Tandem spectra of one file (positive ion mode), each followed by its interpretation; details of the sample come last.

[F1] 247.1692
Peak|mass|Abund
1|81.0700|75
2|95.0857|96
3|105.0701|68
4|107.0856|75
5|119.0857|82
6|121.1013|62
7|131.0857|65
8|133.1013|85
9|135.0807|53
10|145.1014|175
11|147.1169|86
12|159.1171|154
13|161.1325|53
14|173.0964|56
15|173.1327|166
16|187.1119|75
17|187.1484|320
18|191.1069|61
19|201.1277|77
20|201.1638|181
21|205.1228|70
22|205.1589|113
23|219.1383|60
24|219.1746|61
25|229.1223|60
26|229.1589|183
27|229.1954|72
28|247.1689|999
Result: The ion is C16H23O2+. Estimated probability 0.99. Retention 18.4 min.
Peak assignments: 81.0700 C6H9+ | 95.0857 C7H11+ | 105.0701 C8H9+ | 107.0856 C8H11+ | 119.0857 C9H11+ | 121.1013 C9H13+ | 131.0857 C10H11+ | 133.1013 C10H13+ | 135.0807 C9H11O+ | 145.1014 C11H13+ | 147.1169 C11H15+ | 159.1171 C12H15+ | 161.1325 C12H17+ | 173.0964 C12H13O+ | 173.1327 C13H17+ | 187.1119 C13H15O+ | 187.1484 C14H19+ | 191.1069 C12H15O2+ | 201.1277 C14H17O+ | 201.1638 C15H21+ | 205.1228 C13H17O2+ | 205.1589 C14H21O+ | 219.1383 C14H19O2+ | 219.1746 C15H23O+ | 229.1589 C16H21O+ | 247.1689 C16H23O2+ (precursor)

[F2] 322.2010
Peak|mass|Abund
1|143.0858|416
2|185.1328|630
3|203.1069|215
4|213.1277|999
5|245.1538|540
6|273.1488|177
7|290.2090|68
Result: Ion C18H28NO4+, likely [M+NH4]+ of C18H24O4; structure open. Estimated probability 0.99. Retention 18.5 min.
Peak assignments: 143.0858 C11H11+ | 185.1328 C14H17+ | 203.1069 C13H15O2+ | 213.1277 C15H17O+ | 245.1538 C16H21O2+ | 273.1488 C17H21O3+

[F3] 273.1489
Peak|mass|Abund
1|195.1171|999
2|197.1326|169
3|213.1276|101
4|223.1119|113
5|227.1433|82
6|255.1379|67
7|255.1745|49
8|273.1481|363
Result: The ion is C17H21O3+. Estimated probability 1.00. Retention 18.5 min.
Peak assignments: 195.1171 C15H15+ | 197.1326 C15H17+ | 213.1276 C15H17O+ | 223.1119 C16H15O+ | 227.1433 C16H19O+ | 255.1379 C17H19O2+ | 273.1481 C17H21O3+ (precursor)

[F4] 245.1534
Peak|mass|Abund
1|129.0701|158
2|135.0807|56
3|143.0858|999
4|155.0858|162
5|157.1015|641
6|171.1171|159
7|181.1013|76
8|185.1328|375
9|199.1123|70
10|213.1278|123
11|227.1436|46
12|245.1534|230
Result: The ion is C16H21O2+. Estimated probability 0.99. Retention 18.7 min.
Peak assignments: 129.0701 C10H9+ | 135.0807 C9H11O+ | 143.0858 C11H11+ | 155.0858 C12H11+ | 157.1015 C12H13+ | 171.1171 C13H15+ | 181.1013 C14H13+ | 185.1328 C14H17+ | 199.1123 C14H15O+ | 213.1278 C15H17O+ | 227.1436 C16H19O+ | 245.1534 C16H21O2+ (precursor)

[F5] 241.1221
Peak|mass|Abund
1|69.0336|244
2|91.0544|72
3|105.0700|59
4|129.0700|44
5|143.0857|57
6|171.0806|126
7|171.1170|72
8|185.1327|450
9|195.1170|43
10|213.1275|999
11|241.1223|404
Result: The ion is C16H17O2+. Estimated probability 1.00. Retention 18.8 min.
Peak assignments: 69.0336 C4H5O+ | 91.0544 C7H7+ | 105.0700 C8H9+ | 129.0700 C10H9+ | 143.0857 C11H11+ | 171.0806 C12H11O+ | 171.1170 C13H15+ | 185.1327 C14H17+ | 195.1170 C15H15+ | 213.1275 C15H17O+ | 241.1223 C16H17O2+ (precursor)

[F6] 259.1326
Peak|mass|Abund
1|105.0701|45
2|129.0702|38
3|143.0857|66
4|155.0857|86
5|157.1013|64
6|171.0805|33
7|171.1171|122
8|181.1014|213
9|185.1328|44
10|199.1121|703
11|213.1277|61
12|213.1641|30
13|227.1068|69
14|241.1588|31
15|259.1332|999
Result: The ion is C16H19O3+. Estimated probability 1.00. Retention 18.7 min.
Peak assignments: 105.0701 C8H9+ | 129.0702 C10H9+ | 143.0857 C11H11+ | 155.0857 C12H11+ | 157.1013 C12H13+ | 171.0805 C12H11O+ | 171.1171 C13H15+ | 181.1014 C14H13+ | 185.1328 C14H17+ | 199.1121 C14H15O+ | 213.1277 C15H17O+ | 227.1068 C15H15O2+ | 259.1332 C16H19O3+ (precursor)

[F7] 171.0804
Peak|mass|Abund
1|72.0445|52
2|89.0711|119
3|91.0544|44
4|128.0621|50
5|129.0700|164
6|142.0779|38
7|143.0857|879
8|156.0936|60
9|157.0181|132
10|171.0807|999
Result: The ion is C12H11O+. Estimated probability 1.00. Retention 18.9 min.
Peak assignments: 91.0544 C7H7+ | 129.0700 C10H9+ | 143.0857 C11H11+ | 171.0807 C12H11O+ (precursor)

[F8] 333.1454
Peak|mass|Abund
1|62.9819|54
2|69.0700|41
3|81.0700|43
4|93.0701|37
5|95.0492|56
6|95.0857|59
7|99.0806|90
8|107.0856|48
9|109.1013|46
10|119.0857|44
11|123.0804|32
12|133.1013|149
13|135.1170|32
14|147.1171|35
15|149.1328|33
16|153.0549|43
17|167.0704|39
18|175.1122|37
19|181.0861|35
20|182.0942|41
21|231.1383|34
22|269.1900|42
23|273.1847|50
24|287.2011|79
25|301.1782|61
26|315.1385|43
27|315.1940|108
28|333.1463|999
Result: The ion is C20H22NaO3+. This ion alone may not settle the call. Estimated probability 0.93. Retention 18.4 min.
Peak assignments: 69.0700 C5H9+ | 81.0700 C6H9+ | 93.0701 C7H9+ | 95.0492 C6H7O+ | 95.0857 C7H11+ | 99.0806 C6H11O+ | 107.0856 C8H11+ | 109.1013 C8H13+ | 119.0857 C9H11+ | 123.0804 C8H11O+ | 133.1013 C10H13+ | 135.1170 C10H15+ | 147.1171 C11H15+ | 149.1328 C11H17+ | 153.0549 C8H9O3+ | 167.0704 C9H11O3+ | 175.1122 C12H15O+ | 181.0861 C10H13O3+ | 182.0942 C10H14O3+• | 231.1383 C15H19O2+ | 333.1463 C20H22NaO3+ (precursor)

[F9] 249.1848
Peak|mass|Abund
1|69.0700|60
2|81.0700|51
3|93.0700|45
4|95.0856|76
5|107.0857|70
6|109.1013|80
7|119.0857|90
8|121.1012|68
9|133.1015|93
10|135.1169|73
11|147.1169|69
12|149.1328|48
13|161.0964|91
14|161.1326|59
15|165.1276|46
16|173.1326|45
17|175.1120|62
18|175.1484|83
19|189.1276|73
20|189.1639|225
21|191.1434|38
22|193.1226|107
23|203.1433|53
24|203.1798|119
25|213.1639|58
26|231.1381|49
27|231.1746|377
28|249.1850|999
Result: The ion is C16H25O2+. Estimated probability 1.00. Retention 18.8 min.
Peak assignments: 69.0700 C5H9+ | 81.0700 C6H9+ | 93.0700 C7H9+ | 95.0856 C7H11+ | 107.0857 C8H11+ | 109.1013 C8H13+ | 119.0857 C9H11+ | 121.1012 C9H13+ | 133.1015 C10H13+ | 135.1169 C10H15+ | 147.1169 C11H15+ | 149.1328 C11H17+ | 161.0964 C11H13O+ | 161.1326 C12H17+ | 165.1276 C11H17O+ | 173.1326 C13H17+ | 175.1120 C12H15O+ | 175.1484 C13H19+ | 189.1276 C13H17O+ | 189.1639 C14H21+ | 191.1434 C13H19O+ | 193.1226 C12H17O2+ | 203.1433 C14H19O+ | 203.1798 C15H23+ | 213.1639 C16H21+ | 231.1746 C16H23O+ | 249.1850 C16H25O2+ (precursor)

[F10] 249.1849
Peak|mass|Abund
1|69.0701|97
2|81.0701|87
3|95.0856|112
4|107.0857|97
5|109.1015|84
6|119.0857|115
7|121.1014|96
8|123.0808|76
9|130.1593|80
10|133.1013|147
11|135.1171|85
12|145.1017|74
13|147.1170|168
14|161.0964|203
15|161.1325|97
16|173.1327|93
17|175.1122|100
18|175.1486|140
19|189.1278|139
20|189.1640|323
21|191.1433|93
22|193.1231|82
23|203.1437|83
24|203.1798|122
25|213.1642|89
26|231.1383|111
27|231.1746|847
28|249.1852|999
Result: The ion is C16H25O2+. Estimated probability 1.00. Retention 18.4 min.
Peak assignments: 69.0701 C5H9+ | 81.0701 C6H9+ | 95.0856 C7H11+ | 107.0857 C8H11+ | 109.1015 C8H13+ | 119.0857 C9H11+ | 121.1014 C9H13+ | 123.0808 C8H11O+ | 133.1013 C10H13+ | 135.1171 C10H15+ | 145.1017 C11H13+ | 147.1170 C11H15+ | 161.0964 C11H13O+ | 161.1325 C12H17+ | 173.1327 C13H17+ | 175.1122 C12H15O+ | 175.1486 C13H19+ | 189.1278 C13H17O+ | 189.1640 C14H21+ | 191.1433 C13H19O+ | 193.1231 C12H17O2+ | 203.1437 C14H19O+ | 203.1798 C15H23+ | 213.1642 C16H21+ | 231.1746 C16H23O+ | 249.1852 C16H25O2+ (precursor)

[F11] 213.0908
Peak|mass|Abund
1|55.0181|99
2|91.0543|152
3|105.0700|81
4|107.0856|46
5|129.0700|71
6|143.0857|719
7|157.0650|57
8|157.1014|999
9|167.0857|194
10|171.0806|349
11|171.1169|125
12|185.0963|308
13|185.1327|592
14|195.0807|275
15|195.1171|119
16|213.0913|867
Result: The ion is C14H13O2+. Estimated probability 1.00. Retention 18.9 min.
Peak assignments: 55.0181 C3H3O+ | 91.0543 C7H7+ | 105.0700 C8H9+ | 129.0700 C10H9+ | 143.0857 C11H11+ | 157.0650 C11H9O+ | 157.1014 C12H13+ | 167.0857 C13H11+ | 171.0806 C12H11O+ | 185.0963 C13H13O+ | 195.0807 C14H11O+ | 213.0913 C14H13O2+ (precursor)

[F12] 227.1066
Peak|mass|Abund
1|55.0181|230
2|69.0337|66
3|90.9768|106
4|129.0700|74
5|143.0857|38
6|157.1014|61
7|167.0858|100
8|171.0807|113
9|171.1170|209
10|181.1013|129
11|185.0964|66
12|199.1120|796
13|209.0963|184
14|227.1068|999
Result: The ion is C15H15O2+. Estimated probability 1.00. Retention 18.9 min.
Peak assignments: 55.0181 C3H3O+ | 69.0337 C4H5O+ | 129.0700 C10H9+ | 143.0857 C11H11+ | 157.1014 C12H13+ | 167.0858 C13H11+ | 171.0807 C12H11O+ | 171.1170 C13H15+ | 181.1013 C14H13+ | 185.0964 C13H13O+ | 199.1120 C14H15O+ | 209.0963 C15H13O+ | 227.1068 C15H15O2+ (precursor)

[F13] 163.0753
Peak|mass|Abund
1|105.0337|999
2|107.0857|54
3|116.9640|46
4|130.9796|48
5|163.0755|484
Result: The ion is C10H11O2+. Estimated probability 1.00. Retention 19.0 min.
Peak assignments: 105.0337 C7H5O+ | 107.0857 C8H11+ | 163.0755 C10H11O2+ (precursor)

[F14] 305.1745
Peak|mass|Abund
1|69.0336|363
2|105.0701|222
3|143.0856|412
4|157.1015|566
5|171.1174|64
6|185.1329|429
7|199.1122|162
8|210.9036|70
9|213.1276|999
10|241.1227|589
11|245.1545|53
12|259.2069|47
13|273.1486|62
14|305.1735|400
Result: The ion is C18H25O4+. Estimated probability 0.99. Retention 18.7 min.
Peak assignments: 69.0336 C4H5O+ | 105.0701 C8H9+ | 143.0856 C11H11+ | 157.1015 C12H13+ | 171.1174 C13H15+ | 185.1329 C14H17+ | 199.1122 C14H15O+ | 213.1276 C15H17O+ | 241.1227 C16H17O2+ | 245.1545 C16H21O2+ | 273.1486 C17H21O3+ | 305.1735 C18H25O4+ (precursor)

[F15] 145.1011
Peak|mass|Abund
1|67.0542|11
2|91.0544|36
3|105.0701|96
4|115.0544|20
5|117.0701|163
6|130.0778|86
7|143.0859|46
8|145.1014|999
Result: The ion is C11H13+. Estimated probability 1.00. Retention 18.4 min.
Peak assignments: 67.0542 C5H7+ | 91.0544 C7H7+ | 105.0701 C8H9+ | 115.0544 C9H7+ | 117.0701 C9H9+ | 130.0778 C10H10+• | 145.1014 C11H13+ (precursor)

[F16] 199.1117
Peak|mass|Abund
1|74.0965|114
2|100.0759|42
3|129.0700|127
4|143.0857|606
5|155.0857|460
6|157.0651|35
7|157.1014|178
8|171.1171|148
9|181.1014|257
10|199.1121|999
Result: The ion is C14H15O+. Estimated probability 1.00. Retention 18.6 min.
Peak assignments: 129.0700 C10H9+ | 143.0857 C11H11+ | 155.0857 C12H11+ | 157.0651 C11H9O+ | 157.1014 C12H13+ | 171.1171 C13H15+ | 181.1014 C14H13+ | 199.1121 C14H15O+ (precursor)

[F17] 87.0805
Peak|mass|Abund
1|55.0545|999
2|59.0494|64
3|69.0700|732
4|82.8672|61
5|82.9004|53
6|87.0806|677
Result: Ion C5H11O+, likely [M+H]+ of C5H10O; structure open. Likely class: Organooxygen compounds. Estimated probability 0.98. Retention 18.3 min.
Peak assignments: 55.0545 C4H7+ | 59.0494 C3H7O+ | 69.0700 C5H9+ | 87.0806 C5H11O+ (precursor)
Ranked candidates for C5H10O [M+H]+: Pentanal, CCCCC=O, p=6% | 2-Pentanone, CCCC(C)=O, p=5% | Isovaleraldehyde, CC(C)CC=O, p=5% | none of these, p=84%

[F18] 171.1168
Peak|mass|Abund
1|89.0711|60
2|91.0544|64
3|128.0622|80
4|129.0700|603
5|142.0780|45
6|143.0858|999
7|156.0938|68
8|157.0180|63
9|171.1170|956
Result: The ion is C13H15+. Estimated probability 0.99. Retention 18.7 min.
Peak assignments: 91.0544 C7H7+ | 129.0700 C10H9+ | 143.0858 C11H11+ | 171.1170 C13H15+ (precursor)

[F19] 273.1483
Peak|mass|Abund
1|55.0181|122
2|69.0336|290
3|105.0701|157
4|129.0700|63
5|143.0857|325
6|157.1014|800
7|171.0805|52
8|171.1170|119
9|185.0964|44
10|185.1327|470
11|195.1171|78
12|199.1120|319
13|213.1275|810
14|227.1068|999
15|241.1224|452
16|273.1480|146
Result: The ion is C17H21O3+. Estimated probability 0.99. Retention 18.8 min.
Peak assignments: 55.0181 C3H3O+ | 69.0336 C4H5O+ | 105.0701 C8H9+ | 129.0700 C10H9+ | 143.0857 C11H11+ | 157.1014 C12H13+ | 171.0805 C12H11O+ | 171.1170 C13H15+ | 185.0964 C13H13O+ | 185.1327 C14H17+ | 195.1171 C15H15+ | 199.1120 C14H15O+ | 213.1275 C15H17O+ | 227.1068 C15H15O2+ | 241.1224 C16H17O2+ | 273.1480 C17H21O3+ (precursor)

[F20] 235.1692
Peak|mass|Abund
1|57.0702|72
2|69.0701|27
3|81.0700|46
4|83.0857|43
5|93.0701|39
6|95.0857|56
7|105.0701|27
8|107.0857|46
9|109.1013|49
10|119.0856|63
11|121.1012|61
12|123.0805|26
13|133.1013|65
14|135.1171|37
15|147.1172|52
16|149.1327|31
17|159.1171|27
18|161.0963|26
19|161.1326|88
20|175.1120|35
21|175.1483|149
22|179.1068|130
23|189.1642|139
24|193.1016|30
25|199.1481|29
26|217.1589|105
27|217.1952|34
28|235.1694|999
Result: The ion is C15H23O2+. Estimated probability 1.00. Retention 18.9 min.
Peak assignments: 57.0702 C4H9+ | 69.0701 C5H9+ | 81.0700 C6H9+ | 83.0857 C6H11+ | 93.0701 C7H9+ | 95.0857 C7H11+ | 105.0701 C8H9+ | 107.0857 C8H11+ | 109.1013 C8H13+ | 119.0856 C9H11+ | 121.1012 C9H13+ | 123.0805 C8H11O+ | 133.1013 C10H13+ | 135.1171 C10H15+ | 147.1172 C11H15+ | 149.1327 C11H17+ | 159.1171 C12H15+ | 161.0963 C11H13O+ | 161.1326 C12H17+ | 175.1120 C12H15O+ | 175.1483 C13H19+ | 179.1068 C11H15O2+ | 189.1642 C14H21+ | 199.1481 C15H19+ | 217.1589 C15H21O+ | 235.1694 C15H23O2+ (precursor)

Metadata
Acquired on: Q Exactive HF
Method: LC-HRMS Q Exactive HF, positive mode
Material: river surface water
Extract: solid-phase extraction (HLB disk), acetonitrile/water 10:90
Setting: river, Luxembourg monitoring
Dataset: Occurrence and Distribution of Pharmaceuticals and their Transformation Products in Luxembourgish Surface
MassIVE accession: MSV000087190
